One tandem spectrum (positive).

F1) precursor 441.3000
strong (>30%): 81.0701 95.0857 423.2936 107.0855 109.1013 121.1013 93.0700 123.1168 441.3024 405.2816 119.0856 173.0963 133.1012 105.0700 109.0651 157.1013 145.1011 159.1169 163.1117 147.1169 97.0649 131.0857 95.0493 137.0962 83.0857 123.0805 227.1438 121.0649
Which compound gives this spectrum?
The ion is C28H41O4+. Likely class: Steroids and steroid derivatives. Confidence 0.98. RT = 9.1 min.
Annotated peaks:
  441.3024 = C28H41O4+ precursor
  227.1438 = C16H19O+
  173.0963 = C12H13O+
  163.1117 = C11H15O+
  159.1169 = C12H15+
  157.1013 = C12H13+
  147.1169 = C11H15+
  145.1011 = C11H13+
  137.0962 = C9H13O+
  133.1012 = C10H13+
  131.0857 = C10H11+
  123.1168 = C9H15+
  123.0805 = C8H11O+
  121.0649 = C8H9O+
  119.0856 = C9H11+
  109.1013 = C8H13+
  109.0651 = C7H9O+
  107.0855 = C8H11+
  105.0700 = C8H9+
  97.0649 = C6H9O+
  95.0857 = C7H11+
  95.0493 = C6H7O+
  93.0700 = C7H9+
  83.0857 = C6H11+
  81.0701 = C6H9+

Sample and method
Source given for the study: environmental samples
Mass spectrometer: Q Exactive
Study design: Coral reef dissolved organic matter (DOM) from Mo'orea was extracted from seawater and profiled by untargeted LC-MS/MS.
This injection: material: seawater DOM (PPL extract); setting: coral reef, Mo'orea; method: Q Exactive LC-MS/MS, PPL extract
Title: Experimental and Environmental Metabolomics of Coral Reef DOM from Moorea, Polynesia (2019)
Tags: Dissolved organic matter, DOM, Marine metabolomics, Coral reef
